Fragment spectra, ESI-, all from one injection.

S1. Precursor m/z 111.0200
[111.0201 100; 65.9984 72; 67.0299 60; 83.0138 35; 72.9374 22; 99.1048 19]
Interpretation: Likely formula C4H4N2O2 ([M-H]-, ion C4H3N2O2-). Elutes at 7.4 min. Energy setting: 40.
Peak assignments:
  111.0201 C4H3N2O2- (precursor)
  67.0299 C3H3N2- loss of CO2
  65.9984 C3NO- loss of CH3NO
Possible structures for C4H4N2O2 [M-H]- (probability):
  4-hydroxy-1H-pyrimidin-6-one, O=c1cc(O)nc[nH]1, p=0.32
  something else, p=0.68

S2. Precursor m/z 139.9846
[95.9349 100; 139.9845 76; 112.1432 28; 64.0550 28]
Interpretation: Likely formula C2H7NO2S2 ([M-H]-, ion C2H6NO2S2-). Elutes at 7.6 min. Energy setting: 40.
Possible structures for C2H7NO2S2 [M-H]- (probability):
  Thiotaurine, NCCS(=O)(O)=S, p=0.44
  [hydroxysulfonothioyl(methyl)amino]methane, CN(C)S(=O)(O)=S, p=0.12
  1-hydroxysulfonothioylethanamine, CC(N)S(=O)(O)=S, p=0.04
  something else, p=0.40

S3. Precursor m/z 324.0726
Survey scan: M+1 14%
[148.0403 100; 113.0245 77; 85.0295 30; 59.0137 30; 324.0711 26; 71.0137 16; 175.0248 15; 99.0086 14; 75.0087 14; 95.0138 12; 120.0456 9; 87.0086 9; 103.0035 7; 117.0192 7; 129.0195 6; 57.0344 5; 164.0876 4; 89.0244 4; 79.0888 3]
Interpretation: Likely formula C14H15NO8 ([M-H]-, ion C14H14NO8-). Class: Organooxygen compounds. Elutes at 7.4 min. Energy setting: 40.
Peak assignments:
  324.0711 C14H14NO8- (precursor)
  175.0248 C6H7O6- loss of C8H7NO2
  148.0403 C8H6NO2- loss of C6H8O6
  129.0195 C5H5O4- loss of C9H9NO4
  120.0456 C7H6NO-
  117.0192 C4H5O4-
  113.0245 C5H5O3-
  103.0035 C3H3O4-
  99.0086 C4H3O3-
  95.0138 C5H3O2-
  87.0086 C3H3O3-
  85.0295 C4H5O2-
  75.0087 C2H3O3-
  71.0137 C3H3O2-
  59.0137 C2H3O2-
  57.0344 C3H5O-

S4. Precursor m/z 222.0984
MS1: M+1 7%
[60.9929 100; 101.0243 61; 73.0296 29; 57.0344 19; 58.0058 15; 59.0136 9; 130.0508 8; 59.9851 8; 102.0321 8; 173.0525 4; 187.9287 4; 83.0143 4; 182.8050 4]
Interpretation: Formula C8H17NO6 ([M-H]-), rings plus double bonds: 1. No structure assigned. Elutes at 7.8 min. Energy setting: 40.
Peak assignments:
  130.0508 C5H8NO3- loss of C3H8O3
  101.0243 C4H5O3- loss of C4H11NO3
  73.0296 C3H5O2- loss of C5H11NO4
  60.9929 CHO3- loss of C7H15NO3
  59.0136 C2H3O2- loss of C6H13NO4
  57.0344 C3H5O- loss of C5H11NO5

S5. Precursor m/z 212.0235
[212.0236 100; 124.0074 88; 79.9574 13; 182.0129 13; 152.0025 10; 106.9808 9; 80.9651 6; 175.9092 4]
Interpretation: Composition C5H10NO6S-; not identified further. Class: Organic sulfonic acids and derivatives. Elutes at 7.2 min. Energy setting: 40.
Peak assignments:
  212.0236 C5H10NO6S- (precursor)
  182.0129 C4H8NO5S- loss of CH2O
  152.0025 C3H6NO4S- loss of C2H4O2
  124.0074 C2H6NO3S- loss of C3H4O3
  106.9808 C2H3O3S- loss of C3H7NO3
  80.9651 HO3S- loss of C5H9NO3

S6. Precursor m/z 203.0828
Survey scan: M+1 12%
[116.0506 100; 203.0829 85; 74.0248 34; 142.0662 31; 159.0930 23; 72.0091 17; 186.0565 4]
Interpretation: [M-H]- of Tryptophan (C11H12N2O2); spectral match. NC(Cc1c[nH]c2ccccc12)C(=O)O. (Organoheterocyclic compounds / Indoles and derivatives). Elutes at 7.1 min. Energy setting: 40.
Peak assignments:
  203.0829 C11H11N2O2- (precursor)
  186.0565 C11H8NO2- loss of NH3
  159.0930 C10H11N2- loss of CO2
  142.0662 C10H8N- loss of CH3NO2
  116.0506 C8H6N- from *c1c[nH]c2ccccc12
  74.0248 C2H4NO2- glycinate
  72.0091 C2H2NO2- loss of C9H9N

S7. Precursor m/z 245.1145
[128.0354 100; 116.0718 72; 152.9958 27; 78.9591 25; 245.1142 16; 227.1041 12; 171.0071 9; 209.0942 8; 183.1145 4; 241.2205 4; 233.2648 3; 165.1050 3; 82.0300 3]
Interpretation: Composition C10H17N2O5-; not identified further. Class: Carboxylic acids and derivatives. Elutes at 7.7 min. Energy setting: 40.
Peak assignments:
  245.1142 C10H17N2O5- (precursor)
  227.1041 C10H15N2O4- loss of H2O
  183.1145 C9H15N2O2- loss of CH2O3
  128.0354 C5H6NO3- loss of C5H11NO2
  116.0718 C5H10NO2- loss of C5H7NO3

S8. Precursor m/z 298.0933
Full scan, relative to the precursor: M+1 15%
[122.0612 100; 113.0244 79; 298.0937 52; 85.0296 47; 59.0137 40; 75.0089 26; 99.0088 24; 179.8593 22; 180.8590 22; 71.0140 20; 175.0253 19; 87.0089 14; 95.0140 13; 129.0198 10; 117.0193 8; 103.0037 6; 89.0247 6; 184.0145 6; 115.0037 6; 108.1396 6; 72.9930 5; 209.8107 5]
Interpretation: Likely formula C13H17NO7 ([M-H]-, ion C13H16NO7-). Class: Organooxygen compounds. Elutes at 7.0 min. Energy setting: 40.
Peak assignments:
  298.0937 C13H16NO7- (precursor)
  175.0253 C6H7O6- loss of C7H9NO
  129.0198 C5H5O4- loss of C8H11NO3
  122.0612 C7H8NO- loss of C6H8O6
  117.0193 C4H5O4- loss of C9H11NO3
  115.0037 C4H3O4- loss of C9H13NO3
  113.0244 C5H5O3- loss of C8H11NO4
  103.0037 C3H3O4- loss of C10H13NO3
  99.0088 C4H3O3- loss of C9H13NO4
  95.0140 C5H3O2-
  89.0247 C3H5O3-
  87.0089 C3H3O3-
  85.0296 C4H5O2-
  75.0089 C2H3O3-
  72.9930 C2HO3-
  71.0140 C3H3O2-
  59.0137 C2H3O2-

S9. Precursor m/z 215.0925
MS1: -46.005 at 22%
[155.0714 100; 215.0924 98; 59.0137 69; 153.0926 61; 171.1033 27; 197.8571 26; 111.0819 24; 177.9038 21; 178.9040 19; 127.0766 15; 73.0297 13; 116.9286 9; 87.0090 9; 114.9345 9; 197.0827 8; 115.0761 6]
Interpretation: Composition C10H15O5-; not identified further. Elutes at 7.4 min. Energy setting: 40.
Peak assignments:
  215.0924 C10H15O5- (precursor)
  197.0827 C10H13O4- loss of H2O
  171.1033 C9H15O3- loss of CO2
  155.0714 C8H11O3- loss of C2H4O2
  153.0926 C9H13O2- loss of CH2O3
  127.0766 C7H11O2- loss of C3H4O3
  115.0761 C6H11O2- loss of C4H4O3
  111.0819 C7H11O- loss of C3H4O4
  87.0090 C3H3O3- loss of C7H12O2
  73.0297 C3H5O2- loss of C7H10O3
  59.0137 C2H3O2- loss of C8H12O3

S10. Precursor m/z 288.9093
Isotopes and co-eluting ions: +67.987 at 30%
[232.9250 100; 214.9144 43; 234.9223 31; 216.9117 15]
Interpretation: No confident match or formula. Elutes at 7.2 min. Energy setting: 40.

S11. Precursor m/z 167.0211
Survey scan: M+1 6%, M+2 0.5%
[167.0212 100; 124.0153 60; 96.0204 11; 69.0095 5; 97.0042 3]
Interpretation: Composition C5H3N4O3-; not identified further. Class: Imidazopyrimidines. Elutes at 7.7 min. Energy setting: 40.
Peak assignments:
  167.0212 C5H3N4O3- (precursor)
  124.0153 C4H2N3O2- loss of HNCO
  97.0042 C3HN2O2- loss of C2H2N2O
  96.0204 C3H2N3O- loss of C2HNO2
  69.0095 C2HN2O- loss of C3H2N2O2

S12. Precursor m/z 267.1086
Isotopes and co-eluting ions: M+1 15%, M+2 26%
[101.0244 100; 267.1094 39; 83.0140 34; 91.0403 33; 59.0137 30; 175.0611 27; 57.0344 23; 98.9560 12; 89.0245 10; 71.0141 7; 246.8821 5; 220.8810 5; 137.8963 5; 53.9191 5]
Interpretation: Composition C10H19O8-; not identified further. Elutes at 7.3 min. Energy setting: 40.
Peak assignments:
  267.1094 C10H19O8- (precursor)
  175.0611 C7H11O5- loss of C3H8O3
  101.0244 C4H5O3- loss of C6H14O5
  91.0403 C3H7O3- loss of C7H12O5
  89.0245 C3H5O3- loss of C7H14O5
  83.0140 C4H3O2- loss of C6H16O6
  71.0141 C3H3O2- loss of C7H16O6
  59.0137 C2H3O2-
  57.0344 C3H5O-

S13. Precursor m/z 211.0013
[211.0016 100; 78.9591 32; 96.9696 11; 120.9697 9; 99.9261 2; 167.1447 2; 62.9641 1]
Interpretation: Likely formula C5H9O7P ([M-H]-, ion C5H8O7P-). Elutes at 7.6 min. Energy setting: 40.
Peak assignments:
  211.0016 C5H8O7P- (precursor)
  120.9697 C2H2O4P- loss of C3H6O3
  96.9696 H2O4P- loss of C5H6O3
  78.9591 O3P- loss of C5H8O4
Possible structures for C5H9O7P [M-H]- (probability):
  O=P1(O)OC2OCC(O)C(O)C2O1, p=0.23
  O=P1(O)OC2OC(CO)C(O)C2O1, p=0.16
  something else, p=0.61

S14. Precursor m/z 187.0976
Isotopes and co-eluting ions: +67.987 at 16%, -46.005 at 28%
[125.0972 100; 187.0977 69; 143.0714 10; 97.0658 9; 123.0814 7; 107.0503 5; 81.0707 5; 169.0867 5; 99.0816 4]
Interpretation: Level 2: Azelaic acid | C9H16O4 | [M-H]- | O=C(O)CCCCCCCC(=O)O Lipid shorthand: FA 9:1;O2. (Lipids and lipid-like molecules > Fatty Acyls). Elutes at 7.0 min. Energy setting: 40.
Peak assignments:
  187.0977 C9H15O4- (precursor)
  169.0867 C9H13O3- loss of H2O
  125.0972 C8H13O- loss of CH2O3
  123.0814 C8H11O- loss of CH2O2 + H2O
  97.0658 C6H9O- loss of C3H6O3

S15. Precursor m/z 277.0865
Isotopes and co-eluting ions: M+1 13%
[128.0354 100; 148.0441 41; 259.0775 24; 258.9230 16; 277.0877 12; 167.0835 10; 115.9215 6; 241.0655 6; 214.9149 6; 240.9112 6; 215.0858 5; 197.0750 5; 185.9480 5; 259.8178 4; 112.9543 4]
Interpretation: Level 2: gamma-Glutamylmethionine | C10H18N2O5S | [M-H]- | CSCCC(NC(=O)CCC(N)C(=O)O)C(=O)O Stereochemistry is not determined. Compound class: Carboxylic acids and derivatives. Elutes at 7.6 min. Energy setting: 40.
Peak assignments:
  277.0877 C10H17N2O5S- (precursor)
  241.0655 C10H13N2O3S- loss of 2 H2O
  215.0858 C9H15N2O2S- loss of CH2O3
  197.0750 C9H13N2OS- loss of CH4O4
  167.0835 C8H11N2O2- loss of C2H6O3S
  148.0441 C5H10NO2S- from *NC(CCSC)C(=O)O
  128.0354 C5H6NO3- from *C(=O)CCC(N)C(=O)O

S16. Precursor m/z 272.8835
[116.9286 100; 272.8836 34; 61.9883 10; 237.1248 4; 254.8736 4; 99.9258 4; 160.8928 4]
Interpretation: Unassigned. Elutes at 7.2 min. Energy setting: 40.

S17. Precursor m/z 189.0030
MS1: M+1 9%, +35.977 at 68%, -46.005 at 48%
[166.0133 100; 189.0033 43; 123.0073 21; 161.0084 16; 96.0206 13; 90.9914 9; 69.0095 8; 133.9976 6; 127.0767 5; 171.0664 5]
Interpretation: Composition C5H2N4NaO3-; not identified further. Class: Imidazopyrimidines. This ion alone may not settle the call. Elutes at 7.6 min. Energy setting: 40.
Peak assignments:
  189.0033 C5H2N4NaO3- (precursor)
  161.0084 C4H2N4NaO2- loss of CO
  133.9976 C3HN3NaO2- loss of C2HNO
  123.0073 C4HN3O2-•
  96.0206 C3H2N3O- loss of C2NNaO2
  90.9914 C2N2NaO- loss of C3H2N2O2
  69.0095 C2HN2O- loss of C3HN2NaO2

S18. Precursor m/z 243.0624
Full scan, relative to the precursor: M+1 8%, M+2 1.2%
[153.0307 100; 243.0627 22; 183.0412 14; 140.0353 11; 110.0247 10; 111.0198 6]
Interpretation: Level 2: Pseudouridine | C9H12N2O6 | [M-H]- | Oc1ncc(C2OC(CO)C(O)C2O)c(O)n1. (Nucleosides, nucleotides, and analogues / Nucleoside and nucleotide analogues). Elutes at 7.1 min. Energy setting: 40.
Peak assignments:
  243.0627 C9H11N2O6- (precursor)
  183.0412 C7H7N2O4- loss of C2H4O2
  153.0307 C6H5N2O3- loss of C3H6O3
  140.0353 C6H6NO3- loss of C3H5NO3
  111.0198 C4H3N2O2- from *c1cnc(O)nc1O
  110.0247 C5H4NO2- loss of C4H7NO4

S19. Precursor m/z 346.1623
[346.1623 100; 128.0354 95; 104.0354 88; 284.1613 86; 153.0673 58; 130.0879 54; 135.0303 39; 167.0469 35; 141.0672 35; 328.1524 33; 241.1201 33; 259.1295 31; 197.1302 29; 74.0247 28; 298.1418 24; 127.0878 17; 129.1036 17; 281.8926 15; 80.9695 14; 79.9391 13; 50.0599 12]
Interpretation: Likely formula C14H25N3O7 ([M-H]-, ion C14H24N3O7-). Class: Polypeptides. Elutes at 7.5 min. Energy setting: 40.
Peak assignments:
  346.1623 C14H24N3O7- (precursor)
  328.1524 C14H22N3O6- loss of H2O
  298.1418 C13H20N3O5- loss of CH4O2
  284.1613 C13H22N3O4- loss of CH2O3
  259.1295 C11H19N2O5- loss of C3H5NO2
  241.1201 C11H17N2O4- loss of C3H7NO3
  197.1302 C10H17N2O2- loss of C4H7NO5
  167.0469 C7H7N2O3- loss of C7H17NO4
  153.0673 C7H9N2O2- loss of C7H15NO5
  141.0672 C6H9N2O2-
  135.0303 C4H7O5-
  130.0879 C6H12NO2-
  129.1036 C6H13N2O-
  128.0354 C5H6NO3-
  127.0878 C6H11N2O-
  104.0354 C3H6NO3-
  74.0247 C2H4NO2-
Possible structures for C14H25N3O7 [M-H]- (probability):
  Leu-Glu-Ser, CC(C)CC(N)C(=O)NC(CCC(=O)O)C(=O)NC(CO)C(=O)O, p=0.05
  Ile-Glu-Ser, CCC(C)C(N)C(=O)NC(CCC(=O)O)C(=O)NC(CO)C(=O)O, p=0.05
  something else, p=0.90

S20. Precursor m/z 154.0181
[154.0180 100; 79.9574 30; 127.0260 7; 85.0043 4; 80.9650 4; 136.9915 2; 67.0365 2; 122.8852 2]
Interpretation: Likely formula C3H9NO4S ([M-H]-, ion C3H8NO4S-). Elutes at 7.7 min. Energy setting: 40.
Peak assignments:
  154.0180 C3H8NO4S- (precursor)
  136.9915 C3H5O4S- loss of NH3
  80.9650 HO3S- loss of C3H7NO
Possible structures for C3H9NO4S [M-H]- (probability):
  2-hydroxyethyl(methyl)sulfamic acid, CN(CCO)S(=O)(=O)O, p=0.06
  2-[hydroxy(methyl)amino]ethanesulfonic acid, CN(O)CCS(=O)(=O)O, p=0.04
  3-amino-2-hydroxypropane-1-sulfonic acid, NCC(O)CS(=O)(=O)O, p=0.03
  something else, p=0.87

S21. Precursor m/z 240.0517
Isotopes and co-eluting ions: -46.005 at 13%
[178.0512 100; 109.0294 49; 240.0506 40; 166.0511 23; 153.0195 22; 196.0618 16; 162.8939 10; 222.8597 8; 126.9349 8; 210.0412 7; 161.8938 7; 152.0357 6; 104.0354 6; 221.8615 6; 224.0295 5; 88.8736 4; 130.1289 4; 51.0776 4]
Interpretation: Composition C10H10NO6-; not identified further. Elutes at 7.7 min. Energy setting: 40.
Peak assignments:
  240.0506 C10H10NO6- (precursor)
  210.0412 C9H8NO5- loss of CH2O
  196.0618 C9H10NO4- loss of CO2
  178.0512 C9H8NO3- loss of CH2O3
  166.0511 C8H8NO3- loss of C2H2O3
  153.0195 C7H5O4- loss of C3H5NO2
  152.0357 C7H6NO3- loss of C3H4O3
  109.0294 C6H5O2- loss of C4H5NO4
  104.0354 C3H6NO3- loss of C7H4O3

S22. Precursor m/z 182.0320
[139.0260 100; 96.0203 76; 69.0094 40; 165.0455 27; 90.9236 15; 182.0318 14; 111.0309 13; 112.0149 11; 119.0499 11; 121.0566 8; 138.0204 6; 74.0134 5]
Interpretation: Likely formula C5H5N5O3 ([M-H]-, ion C5H4N5O3-). Elutes at 7.8 min. Energy setting: 40.
Peak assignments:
  182.0318 C5H4N5O3- (precursor)
  139.0260 C4H3N4O2- loss of HNCO
  112.0149 C3H2N3O2- loss of C2H2N2O
  96.0203 C3H2N3O- loss of C2H2N2O2
  69.0094 C2HN2O- loss of C3H3N3O2
Possible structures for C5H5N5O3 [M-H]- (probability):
  Spiroiminodihydantoin, NC1=NC2(NC(=O)NC2=O)C(=O)N1, p=0.21
  5-amino-3,7-dihydropurine-2,6,8-trione, NC12NC(=O)N=C1NC(=O)NC2=O, p=0.09
  2-amino-4-hydroxy-1,9-dihydropurine-6,8-dione, NC1=NC2(O)NC(=O)N=C2C(=O)N1, p=0.06
  something else, p=0.64

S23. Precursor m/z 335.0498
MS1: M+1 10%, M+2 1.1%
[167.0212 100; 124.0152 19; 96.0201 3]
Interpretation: Composition C10H7N8O6-; not identified further. Elutes at 7.7 min. Energy setting: 40.
Peak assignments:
  167.0212 C5H3N4O3- loss of C5H4N4O3
  124.0152 C4H2N3O2-

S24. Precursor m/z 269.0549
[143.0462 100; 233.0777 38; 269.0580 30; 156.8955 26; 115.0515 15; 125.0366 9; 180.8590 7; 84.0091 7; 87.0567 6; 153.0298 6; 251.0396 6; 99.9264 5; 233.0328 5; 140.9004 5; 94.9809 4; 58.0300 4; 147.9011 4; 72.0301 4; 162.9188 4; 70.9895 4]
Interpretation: Likely formula C8H14N2O6 ([M+Cl]-, ion C8H14ClN2O6-). Elutes at 7.1 min. Energy setting: 40.
Peak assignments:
  233.0777 C8H13N2O6- loss of HCl
  233.0328 C8H10ClN2O4- loss of 2 H2O
  153.0298 C6H5N2O3- loss of C2H9ClO3
  143.0462 C5H7N2O3- loss of C3H7ClO3
  115.0515 C4H7N2O2- loss of C4H7ClO4
  87.0567 C3H7N2O- loss of C5H7ClO5
  84.0091 C3H2NO2- loss of C5H12ClNO4
  58.0300 C2H4NO-
Possible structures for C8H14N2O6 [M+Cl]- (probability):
  O=CNCC(=O)NC1OC(CO)C(O)C1O, p=0.25
  O=CNCC(=O)NC1OCC(O)C(O)C1O (in silico), p=0.10
  NC(=O)CN(C=O)C1OC(CO)C(O)C1O, p=0.06
  something else, p=0.59

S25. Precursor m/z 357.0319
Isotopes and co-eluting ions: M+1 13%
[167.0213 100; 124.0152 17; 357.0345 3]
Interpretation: Composition C10H6N8NaO6-; not identified further. This ion alone may not settle the call. Elutes at 7.6 min. Energy setting: 40.
Peak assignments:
  357.0345 C10H6N8NaO6- (precursor)
  167.0213 C5H3N4O3- loss of C5H3N4NaO3
  124.0152 C4H2N3O2-

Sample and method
Instrument: Thermo Q Exactive HF-X Orbitrap
Run type: pooled QC
Method: negative ion data-dependent MS/MS
Sample: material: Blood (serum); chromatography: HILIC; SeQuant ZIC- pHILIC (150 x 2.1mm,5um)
Study: Aromatic Microbial Metabolite Hippuric Acid Potentiates Pro-Inflammatory Responses in Macrophages through TLR-MyD88 Signaling and Lipid Remodeling - Non-targeted metabolomics of C57BL/6 mice infected with Escherichia coli
